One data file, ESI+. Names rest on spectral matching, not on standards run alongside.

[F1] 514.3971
x=514.3964 y=1.00 = C26H52N5O5+ precursor
x=512.4058 y=0.06
x=341.2955 y=0.03
x=340.2936 y=0.17
x=339.2883 y=0.04 = C21H39O3+
x=322.2747 y=0.06 = C20H36NO2+
x=239.2382 y=0.03
x=224.1042 y=0.04 = C12H16O4+•
x=213.1353 y=0.06 = C9H17N4O2+
x=175.1187 y=0.32 = C6H15N4O2+
x=158.0922 y=0.20 = C6H12N3O2+
x=130.0922 y=0.08
x=116.0702 y=0.14 = C5H10NO2+
x=115.0862 y=0.06 = C5H11N2O+
x=114.1021 y=0.04 = C5H12N3+
x=112.0862 y=0.07 = C5H10N3+
x=100.0508 y=0.03 = C3H6N3O+
x=98.9835 y=0.04
x=95.0853 y=0.03 = C7H11+
x=84.0810 y=0.04 = C5H10N+
x=74.0599 y=0.21 = C3H8NO+
x=70.0648 y=0.09 = C4H8N+
Call: C26H52N5O5+; most likely C26H51N5O5 as [M+H]+. No structure assigned. It comes off at 761 s.
Chance of each structure for C26H51N5O5 [M+H]+: CCCCCCCCCCCCCCCC(=O)NC(CCCNC(=N)N)C(=O)NC(C(=O)O)C(C)O (in silico): 0.11; CCCCCCCCCCCCCCCC(=O)NC(C(=O)NC(CCCNC(=N)N)C(=O)O)C(C)O (in silico): 0.08; other: 0.81

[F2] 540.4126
x=540.4104 y=1.00 = C28H54N5O5+ precursor
x=348.2903 y=0.05 = C22H38NO2+
x=241.1292 y=0.03 = C10H17N4O3+
x=224.1009 y=0.04
x=213.1346 y=0.06 = C9H17N4O2+
x=199.1081 y=0.04 = C9H15N2O3+
x=175.1184 y=0.41 = C6H15N4O2+
x=158.0917 y=0.17 = C6H12N3O2+
x=144.0762 y=0.02 = C5H10N3O2+
x=130.0973 y=0.05 = C5H12N3O+
x=116.0705 y=0.12 = C5H10NO2+
x=115.0861 y=0.06 = C5H11N2O+
x=114.1013 y=0.05
x=112.0862 y=0.07 = C5H10N3+
x=81.0688 y=0.03
x=74.0596 y=0.20 = C3H8NO+
x=70.0647 y=0.08 = C4H8N+
Call: C28H54N5O5+; most likely C28H53N5O5 as [M+H]+. No structure assigned. It comes off at 774 s.
Chance of each structure for C28H53N5O5 [M+H]+: CCCCCCCCC=CCCCCCCCC(=O)NC(C(=O)NC(CCCNC(=N)N)C(=O)O)C(C)O (in silico): 0.15; CCCCCCCCC=CCCCCCCCC(=O)OC(C)C(N)C(=O)NC(CCCN=C(N)N)C(=O)O (in silico): 0.03; CCCCCCCCC=CCCCCCCCC(=O)NC(CCCNC(=N)N)C(=O)NC(C(=O)O)C(C)O (in silico): 0.03; other: 0.79

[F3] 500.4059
x=500.4048 y=1.00 = C27H54N3O5+ precursor
x=459.2484 y=0.04
x=339.2882 y=0.03 = C21H39O3+
x=328.2922 y=0.07
x=327.2892 y=0.37 = C20H39O3+
x=248.1609 y=0.04 = C10H22N3O4+
x=230.1500 y=0.04 = C10H20N3O3+
x=167.1177 y=0.02 = C9H15N2O+
x=155.0103 y=0.03
x=147.1125 y=0.26 = C6H15N2O2+
x=131.0889 y=0.02
x=130.0860 y=0.35 = C6H12NO2+
x=129.1022 y=0.25 = C6H13N2O+
x=109.1011 y=0.03 = C8H13+
x=98.9841 y=0.05
x=97.1008 y=0.03 = C7H13+
x=95.0856 y=0.04 = C7H11+
x=85.1007 y=0.03 = C6H13+
x=85.0842 y=0.02
x=84.0804 y=0.53 = C5H10N+
x=84.0439 y=0.03 = C4H6NO+
x=74.0597 y=0.23 = C3H8NO+
Call: C27H54N3O5+; most likely C27H53N3O5 as [M+H]+. No structure assigned. It comes off at 775 s.
Chance of each structure for C27H53N3O5 [M+H]+: CCCCCCCCCCCCCCCCC(=O)NC(C(=O)NC(CCCCN)C(=O)O)C(C)O (in silico): 0.11; CCCCCCCCCCCCCCCCC(=O)NC(CCCCN)C(=O)NC(C(=O)O)C(C)O (in silico): 0.03; other: 0.86

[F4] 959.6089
x=959.6077 y=0.14 = C46H93N2O14P2+ precursor
x=482.3155 y=0.03
x=481.3127 y=0.23
x=480.3092 y=1.00
x=462.2988 y=0.05
x=419.2565 y=0.03
x=340.2932 y=0.15
x=339.2897 y=0.67 = C21H39O3+
x=308.2954 y=0.05 = C20H38NO+
x=216.0633 y=0.04 = C5H15NO6P+
Call: Composition C46H93N2O14P2+; not identified further. Likely class: Glycerophospholipids. It comes off at 778 s.

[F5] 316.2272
x=316.2269 y=0.25 = C20H30NO2+ precursor
x=137.0790 y=0.07
x=136.0755 y=1.00 = C8H10NO+
x=119.0490 y=0.14 = C8H7O+
x=91.0539 y=0.22 = C7H7+
x=79.0542 y=0.03
Call: Composition C20H30NO2+; not identified further. It comes off at 781 s.

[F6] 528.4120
x=528.4109 y=1.00 = C27H54N5O5+ precursor
x=526.4210 y=0.10
x=336.2899 y=0.06 = C21H38NO2+
x=224.1050 y=0.05
x=213.1355 y=0.05
x=175.1193 y=0.52 = C6H15N4O2+
x=158.0922 y=0.22 = C6H12N3O2+
x=130.0898 y=0.14
x=129.1032 y=0.05
x=116.0711 y=0.26 = C5H10NO2+
x=115.0866 y=0.08 = C5H11N2O+
x=114.1033 y=0.05 = C5H12N3+
x=112.0869 y=0.09 = C5H10N3+
x=84.0808 y=0.09 = C5H10N+
x=74.0597 y=0.39 = C3H8NO+
x=70.0650 y=0.14 = C4H8N+
Call: C27H54N5O5+; most likely C27H53N5O5 as [M+H]+. No structure assigned. It comes off at 796 s.

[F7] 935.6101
x=935.6071 y=0.23 = C44H93N2O14P2+ precursor
x=470.3132 y=0.03
x=469.3116 y=0.22
x=468.3079 y=1.00 = C22H47NO7P+
x=450.2976 y=0.05 = C22H45NO6P+
x=407.2549 y=0.04
x=328.2932 y=0.19
x=327.2893 y=0.89 = C20H39O3+
x=296.2943 y=0.07 = C19H38NO+
x=216.0624 y=0.06 = C5H15NO6P+
x=155.0105 y=0.04
Call: Composition C44H93N2O14P2+; not identified further. Likely class: Glycerophospholipids. It comes off at 796 s.

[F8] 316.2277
x=316.2274 y=0.26 = C20H30NO2+ precursor
x=314.2122 y=0.08
x=180.1470 y=0.05
x=179.1431 y=0.32 = C12H19O+
x=137.0789 y=0.08
x=136.0754 y=1.00 = C8H10NO+
x=121.1004 y=0.05 = C9H13+
x=119.0492 y=0.13 = C8H7O+
x=95.0848 y=0.08 = C7H11+
x=93.0692 y=0.05 = C7H9+
x=91.0539 y=0.18 = C7H7+
x=81.0337 y=0.12 = C5H5O+
Call: Composition C20H30NO2+; not identified further. It comes off at 802 s.

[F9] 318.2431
x=318.2433 y=0.15 = C20H32NO2+ precursor
x=137.0789 y=0.08
x=136.0754 y=1.00 = C8H10NO+
x=119.0490 y=0.13 = C8H7O+
x=91.0541 y=0.15 = C7H7+
Call: Composition C20H32NO2+; not identified further. It comes off at 839 s.

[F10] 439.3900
x=439.3888 y=1.00 = C26H51N2O3+ precursor
x=381.3202 y=0.05
x=380.3173 y=0.24 = C23H42NO3+ (loss of C3H9N)
x=336.3263 y=0.04 = C22H42NO+
x=334.3119 y=0.04 = C22H40NO+
x=265.2531 y=0.09 = C18H33O+
x=149.1326 y=0.04 = C11H17+
x=135.1175 y=0.08 = C10H15+
x=121.1015 y=0.11 = C9H13+
x=116.0707 y=0.10 = C5H10NO2+
x=111.1167 y=0.06 = C8H15+
x=109.1008 y=0.05 = C8H13+
x=97.1010 y=0.16 = C7H13+
x=95.0849 y=0.11 = C7H11+
x=93.0708 y=0.05 = C7H9+
x=86.0600 y=0.04 = C4H8NO+
x=85.1014 y=0.06 = C6H13+
x=83.0856 y=0.19 = C6H11+
x=81.0698 y=0.09 = C6H9+
x=71.0491 y=0.06 = C4H7O+
x=70.0655 y=0.06 = C4H8N+
x=69.0711 y=0.04
Call: Composition C26H51N2O3+; not identified further. It comes off at 845 s.

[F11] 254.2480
x=254.2476 y=1.00 = C16H32NO+ precursor
x=237.2214 y=0.22 = C16H29O+ (loss of NH3)
x=219.2104 y=0.22 = C16H27+ (loss of H2O + NH3)
x=149.1324 y=0.06
x=135.1166 y=0.09 = C10H15+
x=128.1066 y=0.06 = C7H14NO+
x=121.1007 y=0.06 = C9H13+
x=114.0912 y=0.08 = C6H12NO+
x=111.1168 y=0.06 = C8H15+
x=111.0802 y=0.07 = C7H11O+
x=109.1014 y=0.07 = C8H13+
x=107.0852 y=0.07 = C8H11+
x=100.0755 y=0.09 = C5H10NO+
x=97.1009 y=0.15 = C7H13+
x=97.0647 y=0.08 = C6H9O+
x=95.0854 y=0.10 = C7H11+
x=93.0695 y=0.09 = C7H9+
x=86.0600 y=0.05 = C4H8NO+
x=83.0853 y=0.20 = C6H11+
x=81.0697 y=0.11 = C6H9+
x=79.0540 y=0.05 = C6H7+
x=69.0696 y=0.09 = C5H9+
Call: Composition C16H32NO+; not identified further. Likely class: Fatty Acyls. It comes off at 849 s.

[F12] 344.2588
x=344.2593 y=0.16 = C22H34NO2+ precursor
x=137.0791 y=0.06
x=136.0756 y=1.00 = C8H10NO+
x=119.0494 y=0.15 = C8H7O+
x=91.0542 y=0.16 = C7H7+
Call: Composition C22H34NO2+; not identified further. It comes off at 862 s.

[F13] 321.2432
x=321.2424 y=1.00 = C20H33O3+ precursor
x=289.2151 y=0.10 = C19H29O2+ (loss of CH4O)
x=265.1804 y=0.06 = C16H25O3+ (loss of C4H8)
x=165.1266 y=0.13 = C11H17O+
x=133.1013 y=0.04 = C10H13+
x=131.0849 y=0.04 = C10H11+
x=123.0796 y=0.06 = C8H11O+
x=121.1013 y=0.04 = C9H13+
x=121.0642 y=0.06 = C8H9O+
x=119.0854 y=0.05 = C9H11+
x=110.0680 y=0.03
x=109.0645 y=0.72 = C7H9O+
x=107.0859 y=0.06 = C8H11+
x=105.0700 y=0.06 = C8H9+
x=97.0644 y=0.05 = C6H9O+
x=95.0856 y=0.11 = C7H11+
x=95.0491 y=0.05 = C6H7O+
x=93.0693 y=0.08 = C7H9+
x=91.0539 y=0.04 = C7H7+
x=81.0698 y=0.11 = C6H9+
x=79.0539 y=0.04 = C6H7+
x=67.0537 y=0.03 = C5H7+
Call: Composition C20H33O3+; not identified further. It comes off at 873 s.

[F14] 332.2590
x=332.2585 y=0.14 = C21H34NO2+ precursor
x=137.0793 y=0.07
x=136.0756 y=1.00 = C8H10NO+
x=119.0491 y=0.15 = C8H7O+
x=91.0543 y=0.18 = C7H7+
Call: Composition C21H34NO2+; not identified further. It comes off at 874 s.
Chance of each structure for C21H35NO3 [M+H-H2O]+: CCCCCCCCCCCCC(=O)NCC(O)c1ccc(O)cc1 (in silico): 0.12; other: 0.88

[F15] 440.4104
x=440.4096 y=1.00 = C27H54NO3+ precursor
x=341.3222 y=0.05
x=340.3210 y=0.26 = C21H42NO2+
x=284.2675 y=0.08
x=283.2632 y=0.47 = C18H35O2+
x=123.1171 y=0.05 = C9H15+
x=102.0911 y=0.26 = C5H12NO+
x=95.0851 y=0.03 = C7H11+
x=85.0646 y=0.09 = C5H9O+
x=84.0804 y=0.06 = C5H10N+
x=81.0699 y=0.03 = C6H9+
Call: C27H54NO3+; most likely C27H53NO3 as [M+H]+. No structure assigned. Likely class: Fatty Acyls. It comes off at 887 s.
Chance of each structure for C27H53NO3 [M+H]+: CCCCCCCCCCCCCCCC(=O)OCCN1C(C)(C)CC(O)CC1(C)C (in silico): 0.21; other: 0.79

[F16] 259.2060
x=259.2059 y=0.19 = C18H27O+ precursor
x=171.1175 y=0.10 = C13H15+ (loss of C5H12O)
x=157.1015 y=0.09 = C12H13+
x=145.1008 y=0.06 = C11H13+
x=143.0855 y=0.11 = C11H11+
x=132.0890 y=0.06
x=131.0857 y=0.69 = C10H11+
x=129.0700 y=0.16 = C10H9+
x=128.0629 y=0.04
x=118.0732 y=0.05
x=117.0701 y=0.73 = C9H9+
x=115.0547 y=0.08 = C9H7+
x=105.0700 y=0.12 = C8H9+
x=95.0856 y=0.06 = C7H11+
x=92.0578 y=0.07
x=91.0543 y=1.00 = C7H7+
x=81.0699 y=0.06 = C6H9+
Call: Composition C18H27O+; not identified further. It comes off at 889 s.

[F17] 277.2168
x=259.2068 y=0.16 = C18H27O+ (loss of H2O)
x=241.1937 y=0.05 = C18H25+ (loss of 2 H2O)
x=171.1166 y=0.09
x=163.1482 y=0.04
x=159.1169 y=0.08 = C12H15+
x=157.1012 y=0.06
x=149.0234 y=0.07
x=145.1010 y=0.11 = C11H13+
x=143.0863 y=0.04 = C11H11+
x=131.0854 y=0.31 = C10H11+
x=129.0712 y=0.04
x=119.0864 y=0.04
x=117.0698 y=0.21 = C9H9+
x=105.0697 y=0.19 = C8H9+
x=97.1013 y=0.05 = C7H13+
x=95.0855 y=0.10 = C7H11+
x=92.0575 y=0.06
x=91.0542 y=1.00 = C7H7+
x=83.0858 y=0.08 = C6H11+
x=81.0698 y=0.11 = C6H9+
Call: Composition C18H29O2+; not identified further. It comes off at 889 s.

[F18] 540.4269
x=540.4242 y=1.00 = C31H58NO6+ precursor
x=366.3362 y=0.05 = C23H44NO2+
x=341.3251 y=0.14
x=340.3204 y=0.71 = C21H42NO2+
x=284.2662 y=0.11
x=283.2632 y=0.81 = C18H35O2+
x=128.1077 y=0.04 = C7H14NO+
x=124.1207 y=0.03
x=123.1166 y=0.49 = C9H15+
x=103.0933 y=0.03
x=102.0913 y=0.65 = C5H12NO+
x=95.0859 y=0.03
x=84.0802 y=0.11 = C5H10N+
x=81.0697 y=0.20 = C6H9+
Call: Composition C31H58NO6+; not identified further. Likely class: Fatty Acyls. It comes off at 907 s.

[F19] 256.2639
x=256.2633 y=1.00 = C16H34NO+ precursor
x=237.2209 y=0.01
x=219.2109 y=0.02
x=139.1114 y=0.01
x=135.1173 y=0.01
x=130.1224 y=0.01 = C7H16NO+
x=121.1008 y=0.01 = C9H13+
x=116.1070 y=0.02 = C6H14NO+
x=111.0799 y=0.01
x=109.1009 y=0.01 = C8H13+
x=107.0850 y=0.01 = C8H11+
x=102.0912 y=0.06 = C5H12NO+
x=97.1005 y=0.01 = C7H13+
x=97.0653 y=0.01
x=95.0853 y=0.01 = C7H11+
x=93.0699 y=0.01 = C7H9+
x=88.0755 y=0.10 = C4H10NO+
x=83.0853 y=0.02 = C6H11+
x=81.0700 y=0.01 = C6H9+
x=74.0598 y=0.03 = C3H8NO+
x=71.0854 y=0.01 = C5H11+
x=69.0695 y=0.01 = C5H9+
Call: Level 3: C16H33NO | [M+H]+ | Palmitamide or isomer | CCCCCCCCCCCCCCCC(N)=O Shorthand FA 16:0 amide. Branching and double-bond position are not determined by this spectrum. Belongs to Fatty Acyls. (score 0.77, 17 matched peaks). It comes off at 929 s.

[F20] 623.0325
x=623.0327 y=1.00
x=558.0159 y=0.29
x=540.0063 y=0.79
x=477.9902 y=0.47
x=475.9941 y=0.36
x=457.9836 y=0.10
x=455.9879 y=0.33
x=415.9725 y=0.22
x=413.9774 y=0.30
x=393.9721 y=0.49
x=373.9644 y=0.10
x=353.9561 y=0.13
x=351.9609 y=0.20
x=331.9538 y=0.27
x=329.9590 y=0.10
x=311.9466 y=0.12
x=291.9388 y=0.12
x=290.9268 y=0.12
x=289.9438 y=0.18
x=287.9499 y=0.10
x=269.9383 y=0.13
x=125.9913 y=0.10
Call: Unknown. It comes off at 933 s.

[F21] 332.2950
x=332.2949 y=1.00 = C22H38NO+ precursor
x=239.2364 y=0.07 = C16H31O+ (loss of C6H7N)
x=105.0698 y=0.11 = C8H9+
x=95.0850 y=0.06 = C7H11+
x=91.0545 y=0.27 = C7H7+
x=83.0856 y=0.05 = C6H11+
Call: Composition C22H38NO+; not identified further. It comes off at 945 s.

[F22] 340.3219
x=340.3210 y=1.00 = C21H42NO2+ precursor
x=282.2794 y=0.10 = C18H36NO+ (loss of C3H6O)
x=95.0851 y=0.06 = C7H11+
x=83.0852 y=0.10 = C6H11+
x=81.0694 y=0.06 = C6H9+
x=69.0698 y=0.04 = C5H9+
Call: Composition C21H42NO2+; not identified further. It comes off at 948 s.

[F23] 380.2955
x=380.2942 y=0.70 = C26H38NO+ precursor
x=122.0963 y=0.19 = C8H12N+
x=106.0732 y=0.07
x=105.0698 y=1.00 = C8H9+
x=91.0544 y=0.27 = C7H7+
x=79.0537 y=0.04
Call: C26H38NO+; most likely C26H37NO as [M+H]+. No structure assigned. Likely class: Fatty Acyls. It comes off at 971 s.

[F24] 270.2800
x=270.2791 y=1.00 = C17H36NO+ precursor
x=251.2390 y=0.02
x=233.2257 y=0.04
x=149.1319 y=0.02
x=135.1169 y=0.03 = C10H15+
x=125.0958 y=0.02 = C8H13O+
x=121.1008 y=0.03 = C9H13+
x=116.1077 y=0.03 = C6H14NO+
x=111.0796 y=0.03 = C7H11O+
x=109.1022 y=0.02
x=107.0859 y=0.04 = C8H11+
x=102.0913 y=0.08 = C5H12NO+
x=97.1004 y=0.03 = C7H13+
x=97.0647 y=0.04 = C6H9O+
x=95.0853 y=0.04 = C7H11+
x=93.0695 y=0.03 = C7H9+
x=88.0757 y=0.13 = C4H10NO+
x=85.1001 y=0.02
x=83.0852 y=0.05 = C6H11+
x=81.0697 y=0.04 = C6H9+
x=74.0597 y=0.03 = C3H8NO+
x=69.0700 y=0.03 = C5H9+
Call: C17H36NO+; most likely C17H35NO as [M+H]+. No structure assigned. Likely class: Fatty Acyls. It comes off at 972 s.
Chance of each structure for C17H35NO [M+H]+: Heptadecanamide, CCCCCCCCCCCCCCCCC(N)=O: 0.48; other: 0.52

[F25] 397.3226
x=397.3210 y=0.19 = C26H41N2O+ precursor
x=161.1074 y=0.11 = C10H13N2+
x=145.0842 y=0.10
x=144.0807 y=1.00 = C10H10N+
Call: C26H41N2O+; most likely C26H40N2O as [M+H]+. No structure assigned. It comes off at 986 s.

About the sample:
Source: Vibrio coralliilyticus
Acquired on: impact II
Run details: extract: dried (lyophilized) material; material: bacterial culture from coral isolate
MassIVE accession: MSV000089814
